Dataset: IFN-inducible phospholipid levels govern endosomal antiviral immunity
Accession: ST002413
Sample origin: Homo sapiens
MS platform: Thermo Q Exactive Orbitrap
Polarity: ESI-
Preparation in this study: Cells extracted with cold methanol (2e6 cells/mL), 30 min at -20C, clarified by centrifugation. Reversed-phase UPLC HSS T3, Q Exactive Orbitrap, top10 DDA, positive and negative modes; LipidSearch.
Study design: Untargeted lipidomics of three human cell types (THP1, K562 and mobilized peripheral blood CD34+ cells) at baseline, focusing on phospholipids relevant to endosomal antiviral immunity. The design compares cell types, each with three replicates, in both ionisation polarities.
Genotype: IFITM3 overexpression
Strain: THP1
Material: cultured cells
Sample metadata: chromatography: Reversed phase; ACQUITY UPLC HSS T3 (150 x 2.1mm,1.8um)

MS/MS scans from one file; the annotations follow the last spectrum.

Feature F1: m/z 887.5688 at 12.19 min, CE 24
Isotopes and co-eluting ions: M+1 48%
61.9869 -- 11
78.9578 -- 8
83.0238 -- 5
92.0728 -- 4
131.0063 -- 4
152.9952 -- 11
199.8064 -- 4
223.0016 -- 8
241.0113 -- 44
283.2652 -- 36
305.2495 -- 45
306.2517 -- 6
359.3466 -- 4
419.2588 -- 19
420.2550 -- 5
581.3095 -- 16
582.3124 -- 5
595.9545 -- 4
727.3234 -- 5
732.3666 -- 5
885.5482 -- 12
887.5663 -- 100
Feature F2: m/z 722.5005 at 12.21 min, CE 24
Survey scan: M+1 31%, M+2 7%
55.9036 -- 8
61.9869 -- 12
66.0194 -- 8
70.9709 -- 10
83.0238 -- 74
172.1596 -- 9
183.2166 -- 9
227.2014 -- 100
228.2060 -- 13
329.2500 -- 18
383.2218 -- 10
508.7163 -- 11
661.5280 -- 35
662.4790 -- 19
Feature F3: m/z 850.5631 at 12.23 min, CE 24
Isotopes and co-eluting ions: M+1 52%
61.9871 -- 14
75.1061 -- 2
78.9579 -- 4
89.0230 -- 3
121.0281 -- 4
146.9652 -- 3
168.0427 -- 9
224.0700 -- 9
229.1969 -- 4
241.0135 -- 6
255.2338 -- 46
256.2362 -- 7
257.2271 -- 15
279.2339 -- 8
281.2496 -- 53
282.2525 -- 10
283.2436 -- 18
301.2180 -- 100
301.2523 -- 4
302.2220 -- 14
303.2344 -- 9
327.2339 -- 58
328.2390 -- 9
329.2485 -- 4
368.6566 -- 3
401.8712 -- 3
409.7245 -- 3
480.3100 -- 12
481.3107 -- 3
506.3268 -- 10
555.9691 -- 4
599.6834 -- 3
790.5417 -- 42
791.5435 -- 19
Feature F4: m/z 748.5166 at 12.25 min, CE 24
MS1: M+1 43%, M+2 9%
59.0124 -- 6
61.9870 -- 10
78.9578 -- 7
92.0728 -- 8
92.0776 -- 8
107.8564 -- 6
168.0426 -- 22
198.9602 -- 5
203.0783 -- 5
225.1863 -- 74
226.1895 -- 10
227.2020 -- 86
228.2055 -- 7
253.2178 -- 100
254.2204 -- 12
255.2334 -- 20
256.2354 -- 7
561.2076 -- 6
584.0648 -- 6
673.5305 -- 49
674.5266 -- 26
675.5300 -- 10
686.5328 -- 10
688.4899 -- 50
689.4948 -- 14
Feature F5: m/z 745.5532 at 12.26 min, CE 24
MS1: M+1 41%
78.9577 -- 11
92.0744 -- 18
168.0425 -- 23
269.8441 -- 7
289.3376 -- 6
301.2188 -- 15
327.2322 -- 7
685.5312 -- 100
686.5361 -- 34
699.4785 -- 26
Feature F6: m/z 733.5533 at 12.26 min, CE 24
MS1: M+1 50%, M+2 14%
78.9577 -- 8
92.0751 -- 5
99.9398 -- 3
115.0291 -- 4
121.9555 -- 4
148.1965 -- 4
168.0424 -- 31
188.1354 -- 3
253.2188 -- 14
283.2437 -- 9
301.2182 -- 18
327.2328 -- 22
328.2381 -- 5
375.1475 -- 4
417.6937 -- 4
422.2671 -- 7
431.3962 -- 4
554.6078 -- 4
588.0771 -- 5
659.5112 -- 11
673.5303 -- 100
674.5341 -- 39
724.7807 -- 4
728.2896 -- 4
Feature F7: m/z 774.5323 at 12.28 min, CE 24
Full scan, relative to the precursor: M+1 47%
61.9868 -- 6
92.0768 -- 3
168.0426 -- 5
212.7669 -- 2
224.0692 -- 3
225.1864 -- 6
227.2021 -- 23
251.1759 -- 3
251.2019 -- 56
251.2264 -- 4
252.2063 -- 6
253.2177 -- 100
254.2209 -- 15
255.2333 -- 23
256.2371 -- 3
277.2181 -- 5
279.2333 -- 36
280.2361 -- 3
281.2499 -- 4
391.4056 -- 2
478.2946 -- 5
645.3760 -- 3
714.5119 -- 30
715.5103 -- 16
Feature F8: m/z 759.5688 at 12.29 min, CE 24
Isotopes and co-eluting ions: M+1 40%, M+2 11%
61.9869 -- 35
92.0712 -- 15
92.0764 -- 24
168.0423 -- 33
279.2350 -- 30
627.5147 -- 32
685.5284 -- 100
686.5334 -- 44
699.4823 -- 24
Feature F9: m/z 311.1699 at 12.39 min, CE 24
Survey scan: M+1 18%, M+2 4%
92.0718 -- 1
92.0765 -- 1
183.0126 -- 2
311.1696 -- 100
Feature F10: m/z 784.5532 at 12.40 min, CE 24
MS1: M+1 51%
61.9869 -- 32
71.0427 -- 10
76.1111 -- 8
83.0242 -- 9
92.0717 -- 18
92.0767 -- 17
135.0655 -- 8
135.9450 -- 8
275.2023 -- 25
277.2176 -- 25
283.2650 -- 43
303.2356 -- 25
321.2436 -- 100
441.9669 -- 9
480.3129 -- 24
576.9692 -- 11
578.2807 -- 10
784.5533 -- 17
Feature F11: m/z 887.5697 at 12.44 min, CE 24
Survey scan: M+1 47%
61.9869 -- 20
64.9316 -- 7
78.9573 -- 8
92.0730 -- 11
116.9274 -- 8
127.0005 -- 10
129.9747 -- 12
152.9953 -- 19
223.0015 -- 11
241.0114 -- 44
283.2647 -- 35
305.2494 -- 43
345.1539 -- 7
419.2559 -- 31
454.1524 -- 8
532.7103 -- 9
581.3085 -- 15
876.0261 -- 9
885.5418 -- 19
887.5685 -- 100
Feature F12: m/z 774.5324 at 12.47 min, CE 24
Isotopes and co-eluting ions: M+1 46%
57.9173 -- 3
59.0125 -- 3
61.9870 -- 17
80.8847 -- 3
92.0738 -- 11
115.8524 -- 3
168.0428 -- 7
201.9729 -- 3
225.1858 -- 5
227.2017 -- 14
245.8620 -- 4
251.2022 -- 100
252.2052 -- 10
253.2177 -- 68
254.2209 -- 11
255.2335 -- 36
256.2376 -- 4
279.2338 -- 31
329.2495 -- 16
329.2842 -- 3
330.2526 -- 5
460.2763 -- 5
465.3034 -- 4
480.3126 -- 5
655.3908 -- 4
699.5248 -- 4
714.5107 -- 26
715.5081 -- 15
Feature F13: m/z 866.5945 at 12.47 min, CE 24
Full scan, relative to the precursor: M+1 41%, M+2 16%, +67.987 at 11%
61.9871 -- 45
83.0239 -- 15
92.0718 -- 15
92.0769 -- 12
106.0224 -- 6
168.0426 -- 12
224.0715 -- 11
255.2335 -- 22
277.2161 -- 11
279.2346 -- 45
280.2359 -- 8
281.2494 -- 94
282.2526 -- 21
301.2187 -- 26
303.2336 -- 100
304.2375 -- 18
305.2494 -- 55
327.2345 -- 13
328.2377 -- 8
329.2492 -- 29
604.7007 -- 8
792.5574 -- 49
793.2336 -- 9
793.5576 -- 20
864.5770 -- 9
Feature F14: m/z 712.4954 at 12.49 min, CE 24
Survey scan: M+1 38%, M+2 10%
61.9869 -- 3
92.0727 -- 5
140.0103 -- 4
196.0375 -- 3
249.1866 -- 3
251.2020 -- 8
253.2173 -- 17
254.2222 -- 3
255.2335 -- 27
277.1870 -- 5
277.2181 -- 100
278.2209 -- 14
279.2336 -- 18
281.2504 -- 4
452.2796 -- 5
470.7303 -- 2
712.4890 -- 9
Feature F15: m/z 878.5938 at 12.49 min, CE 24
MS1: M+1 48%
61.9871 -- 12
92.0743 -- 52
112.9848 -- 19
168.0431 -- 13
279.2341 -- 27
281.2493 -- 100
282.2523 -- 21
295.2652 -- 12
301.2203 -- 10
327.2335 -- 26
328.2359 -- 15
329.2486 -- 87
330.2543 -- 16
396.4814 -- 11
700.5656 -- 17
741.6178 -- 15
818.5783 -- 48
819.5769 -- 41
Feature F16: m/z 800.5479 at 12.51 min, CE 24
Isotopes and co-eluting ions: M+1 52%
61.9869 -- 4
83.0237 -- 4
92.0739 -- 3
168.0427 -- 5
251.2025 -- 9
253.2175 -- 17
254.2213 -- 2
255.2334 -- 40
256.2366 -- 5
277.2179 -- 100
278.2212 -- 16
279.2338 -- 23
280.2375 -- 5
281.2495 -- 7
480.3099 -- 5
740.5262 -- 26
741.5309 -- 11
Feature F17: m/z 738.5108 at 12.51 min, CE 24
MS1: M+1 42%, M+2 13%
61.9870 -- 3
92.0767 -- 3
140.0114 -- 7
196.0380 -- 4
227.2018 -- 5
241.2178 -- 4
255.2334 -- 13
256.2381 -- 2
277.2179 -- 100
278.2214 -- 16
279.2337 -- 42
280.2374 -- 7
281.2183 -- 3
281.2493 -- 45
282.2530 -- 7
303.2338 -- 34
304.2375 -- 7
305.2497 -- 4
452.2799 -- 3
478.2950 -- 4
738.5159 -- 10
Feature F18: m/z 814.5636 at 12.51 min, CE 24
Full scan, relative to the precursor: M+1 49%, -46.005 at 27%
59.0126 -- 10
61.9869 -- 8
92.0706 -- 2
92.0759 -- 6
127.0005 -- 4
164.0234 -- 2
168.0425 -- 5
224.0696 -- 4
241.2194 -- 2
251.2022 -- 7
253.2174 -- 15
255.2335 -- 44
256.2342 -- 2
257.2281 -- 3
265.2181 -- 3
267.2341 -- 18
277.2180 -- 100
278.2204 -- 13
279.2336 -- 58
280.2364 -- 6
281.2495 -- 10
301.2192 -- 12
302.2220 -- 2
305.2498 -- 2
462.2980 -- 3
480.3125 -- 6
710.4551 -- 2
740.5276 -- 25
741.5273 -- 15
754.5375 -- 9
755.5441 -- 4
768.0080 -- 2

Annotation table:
F1 (887.5688): Level 3: PI 18:0_20:3 | C47H85O13P | [M-H]-.
Annotated peaks: m/z 887.5663 precursor; m/z 581.3095 C27H50O11P-; m/z 305.2495 C20H33O2-; m/z 283.2652 C18H35O2-; m/z 223.0016 C6H8O7P-; m/z 152.9952 C3H6O5P-
F2 (722.5005): Head-group and chain ions give phosphatidylcholine: PC 14:0_14:0, C36H72NO8P, [M+HCOO]-.
Annotated peaks: m/z 662.4790 C35H69NO8P- loss of C2H4O2; m/z 383.2218 C17H36O7P-; m/z 329.2500 C22H33O2-; m/z 227.2014 C14H27O2-
F3 (850.5631): Lipid: PC 38:6 (C46H80NO8P, [M+HCOO]-). Only the total of carbons and double bonds is known.
Annotated peaks: m/z 790.5417 C45H77NO8P- loss of C2H4O2; m/z 506.3268 C25H49NO7P-; m/z 480.3100 C23H47NO7P-; m/z 329.2485 C22H33O2-; m/z 327.2339 C22H31O2-; m/z 303.2344 C20H31O2-; m/z 301.2180 C20H29O2-; m/z 283.2436 C21H31-; m/z 281.2496 C18H33O2-; m/z 279.2339 C18H31O2-; m/z 257.2271 C19H29-; m/z 255.2338 C16H31O2-; m/z 224.0700 C7H15NO5P-; m/z 168.0427 C4H11NO4P-
F4 (748.5166): [M+HCOO]- of PC 14:0_16:1, C38H74NO8P (rule-based lipid annotation).
Annotated peaks: m/z 255.2334 C16H31O2-; m/z 253.2178 C16H29O2-; m/z 227.2020 C14H27O2-; m/z 225.1863 C14H25O2-; m/z 168.0426 C4H11NO4P-; m/z 92.0728 C3H10NO2-
F5 (745.5532): Fragments are those of a sphingomyelin. Mass fits SM 34:2;O2, C39H77N2O6P, as [M+HCOO]-. Only the total of carbons and double bonds is known.
Annotated peaks: m/z 685.5312 C38H74N2O6P- loss of C2H4O2; m/z 327.2322 C15H36O5P-; m/z 301.2188 C20H29O2-; m/z 168.0425 C4H11NO4P-
F6 (733.5533): sphingomyelin; SM 33:1;O2; C38H77N2O6P; [M+HCOO]-.
Annotated peaks: m/z 673.5303 C37H74N2O6P- loss of C2H4O2; m/z 327.2328 C22H31O2-; m/z 301.2182 C20H29O2-; m/z 283.2437 C21H31-; m/z 253.2188 C16H29O2-; m/z 168.0424 C8H8O4-•
F7 (774.5323): Fragments are those of a phosphatidylcholine. Mass fits PC 16:1_16:1, C40H76NO8P, as [M+HCOO]-.
Annotated peaks: m/z 478.2946 C23H45NO7P-; m/z 281.2499 C18H33O2-; m/z 279.2333 C18H31O2-; m/z 277.2181 C18H29O2-; m/z 255.2333 C16H31O2-; m/z 253.2177 C16H29O2-; m/z 251.2019 C16H27O2-; m/z 227.2021 C14H27O2-; m/z 225.1864 C14H25O2-; m/z 168.0426 C4H11NO4P-
F8 (759.5688): Composition C41H80N2O8P-; not identified further. Class: Sphingolipids.
Annotated peaks: m/z 685.5284 C38H74N2O6P- loss of C3H6O2; m/z 627.5147 C37H72O5P-; m/z 168.0423 C8H8O4-•; m/z 92.0712 C3H10NO2-
F9 (311.1699): C17H27O3S-; most likely C17H28O3S as [M-H]-. No structure assigned. Estimated probability 0.98.
Annotated peaks: m/z 311.1696 precursor; m/z 183.0126 C8H7O3S-
Chance of each structure for C17H28O3S [M-H]-: 4-undecan-3-ylbenzenesulfonic acid, CCCCCCCCC(CC)c1ccc(S(=O)(=O)O)cc1, p=0.04; C11-LAS, CCCCCCC(CCCC)c1ccc(S(=O)(=O)O)cc1, p=0.04; 4-undecylbenzenesulfonic acid, CCCCCCCCCCCc1ccc(S(=O)(=O)O)cc1, p=0.03; none of these, p=0.89
F10 (784.5532): Composition C43H79NO9P-; not identified further. Estimated probability 0.97.
Annotated peaks: m/z 784.5533 precursor; m/z 321.2436 C20H33O3-; m/z 283.2650 C18H35O2-; m/z 277.2176 C18H29O2-; m/z 275.2023 C18H27O2-; m/z 92.0717 C3H10NO2-
F11 (887.5697): Head-group and chain ions give phosphatidylinositol: PI 18:0_20:3, C47H85O13P, [M-H]-. Double-bond positions are not determined.
Annotated peaks: m/z 887.5685 precursor; m/z 305.2494 C20H33O2-; m/z 283.2647 C18H35O2-; m/z 241.0114 C6H10O8P-; m/z 223.0015 C6H8O7P-; m/z 152.9953 C3H6O5P-
F12 (774.5324): Fragments are those of a phosphatidylcholine. Mass fits PC 32:2, C40H76NO8P, as [M+HCOO]-.
Annotated peaks: m/z 714.5107 C39H73NO8P- loss of C2H4O2; m/z 329.2495 C22H33O2-; m/z 279.2338 C18H31O2-; m/z 255.2335 C16H31O2-; m/z 253.2177 C16H29O2-; m/z 251.2022 C16H27O2-; m/z 227.2017 C14H27O2-; m/z 225.1858 C14H25O2-; m/z 168.0428 C4H11NO4P-
F13 (866.5945): Level 3: PC 38:5 | C46H82NO8P | [M+CH3COO]-.
Annotated peaks: m/z 792.5574 C45H79NO8P- loss of C3H6O2; m/z 329.2492 C22H33O2-; m/z 327.2345 C22H31O2-; m/z 305.2494 C20H33O2-; m/z 303.2336 C20H31O2-; m/z 301.2187 C20H29O2-; m/z 281.2494 C18H33O2-; m/z 255.2335 C16H31O2-; m/z 224.0715 C14H10NO2-; m/z 168.0426 C4H11NO4P-; m/z 92.0718 C3H10NO2-
F14 (712.4954): [M-H]- of PE 34:3, C39H72NO8P (rule-based lipid annotation).
Annotated peaks: m/z 712.4890 precursor; m/z 452.2796 C21H43NO7P-; m/z 279.2336 C18H31O2-; m/z 277.2181 C18H29O2-; m/z 255.2335 C16H31O2-; m/z 253.2173 C16H29O2-; m/z 251.2020 C16H27O2-; m/z 92.0727 C3H10NO2-
F15 (878.5938): Composition C49H85NO10P-; not identified further.
Annotated peaks: m/z 700.5656 C40H79NO6P-; m/z 329.2486 C22H33O2-; m/z 327.2335 C22H31O2-; m/z 295.2652 C19H35O2-; m/z 281.2493 C18H33O2-; m/z 279.2341 C18H31O2-; m/z 168.0431 C4H11NO4P-
F16 (800.5479): Level 3: PC 34:3 | C42H78NO8P | [M+HCOO]-.
Annotated peaks: m/z 740.5262 C41H75NO8P- loss of C2H4O2; m/z 480.3099 C23H47NO7P-; m/z 281.2495 C18H33O2-; m/z 279.2338 C18H31O2-; m/z 277.2179 C18H29O2-; m/z 255.2334 C16H31O2-; m/z 253.2175 C16H29O2-; m/z 251.2025 C16H27O2-; m/z 168.0427 C4H11NO4P-
F17 (738.5108): Lipid: PE 36:4 (C41H74NO8P, [M-H]-).
Annotated peaks: m/z 738.5159 precursor; m/z 478.2950 C23H45NO7P-; m/z 303.2338 C20H31O2-; m/z 281.2493 C18H33O2-; m/z 279.2337 C18H31O2-; m/z 277.2179 C18H29O2-; m/z 255.2334 C16H31O2-; m/z 241.2178 C15H29O2-; m/z 227.2018 C14H27O2-; m/z 140.0114 C2H7NO4P-
F18 (814.5636): Composition C44H81NO10P-; not identified further. Estimated probability 0.98.
Annotated peaks: m/z 281.2495 C18H33O2-; m/z 279.2336 C18H31O2-; m/z 277.2180 C18H29O2-; m/z 267.2341 C17H31O2-; m/z 255.2335 C16H31O2-; m/z 253.2174 C16H29O2-; m/z 251.2022 C16H27O2-; m/z 168.0425 C4H11NO4P-
